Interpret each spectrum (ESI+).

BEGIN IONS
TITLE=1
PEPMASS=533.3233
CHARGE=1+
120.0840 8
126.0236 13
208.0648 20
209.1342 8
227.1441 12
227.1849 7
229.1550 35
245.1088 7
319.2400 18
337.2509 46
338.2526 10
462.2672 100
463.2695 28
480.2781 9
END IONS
Level 3: C26H45NO7S | [M+NH4]+ | Taurocholic acid or isomer | C1(O)CCC2(C)C(C1)CC(O)C1C2CC(O)C2(C)C(C(C)CCC(O)=NCCS(=O)(=O)O)CCC12. (Lipids and lipid-like molecules > Steroids and steroid derivatives). It comes off at 362 s.

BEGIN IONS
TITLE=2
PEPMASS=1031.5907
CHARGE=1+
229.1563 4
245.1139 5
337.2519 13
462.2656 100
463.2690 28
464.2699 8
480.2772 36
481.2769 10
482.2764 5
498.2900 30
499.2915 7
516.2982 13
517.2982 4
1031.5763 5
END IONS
The ion is C52H91N2O14S2+. Likely class: Steroids and steroid derivatives. It comes off at 393 s.
Structure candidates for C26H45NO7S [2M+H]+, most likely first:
- 30% Taurocholic acid, CC(CCC(=O)NCCS(=O)(=O)O)C1CCC2C3C(O)CC4CC(O)CCC4(C)C3CC(O)C12C
- 3% CC1CC(O)CC2CC(O)C3C(CC(O)C4(C)C(C(C)CCC(=O)NCCS(=O)(=O)O)CCC34)C12
- 67% something else

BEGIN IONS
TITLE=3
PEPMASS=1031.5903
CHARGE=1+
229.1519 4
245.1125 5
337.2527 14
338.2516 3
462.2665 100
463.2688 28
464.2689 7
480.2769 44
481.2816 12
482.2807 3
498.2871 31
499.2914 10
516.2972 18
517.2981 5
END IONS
The ion is C52H91N2O14S2+. Likely class: Steroids and steroid derivatives. It comes off at 429 s.

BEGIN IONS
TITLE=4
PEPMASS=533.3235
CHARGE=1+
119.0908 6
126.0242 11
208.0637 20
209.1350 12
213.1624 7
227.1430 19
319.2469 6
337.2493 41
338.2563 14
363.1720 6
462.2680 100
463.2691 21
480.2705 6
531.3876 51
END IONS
Taurocholic acid, CC(CCC(=O)NCCS(=O)(=O)O)C1CCC2C3C(O)CC4CC(O)CCC4(C)C3CC(O)C12C or a close isomer (C26H45NO7S, [M+NH4]+). Likely class: Steroids and steroid derivatives. It comes off at 578 s.
Structure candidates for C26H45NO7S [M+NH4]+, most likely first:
- 48% Taurocholic acid, CC(CCC(=O)NCCS(=O)(=O)O)C1CCC2C3C(O)CC4CC(O)CCC4(C)C3CC(O)C12C
- 11% CC1CC(O)CC2CC(O)C3C(CC(O)C4(C)C(C(C)CCC(=O)NCCS(=O)(=O)O)CCC34)C12
- 11% CC(CCC(=O)NCCS(=O)(=O)O)C1CCC2C3(O)CCC4CC(O)CCC4(C)C3CC(O)C12C
- 5% CC(CCC(=O)NCCS(=O)(=O)O)C1CCC2(O)C3C(O)CC4CC(O)CCC4(C)C3CCC12C
- 5% CC(CCC(=O)NCCS(=O)(=O)O)C1CCC2C3CC(O)C4CC(O)CCC4(C)C3CC(O)C12C
- 20% something else

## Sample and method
Organism: Cutibacterium acnes
Acquired on: maXis
Preparation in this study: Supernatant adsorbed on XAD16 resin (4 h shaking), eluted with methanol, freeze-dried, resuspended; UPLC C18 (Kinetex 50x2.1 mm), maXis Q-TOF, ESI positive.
Medium: BHI liquid medium
Material: culture supernatant XAD16 extract
Setting: anaerobic culture
Treatment: monoculture
Method: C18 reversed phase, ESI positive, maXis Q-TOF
Strain: KPA171202
Dataset: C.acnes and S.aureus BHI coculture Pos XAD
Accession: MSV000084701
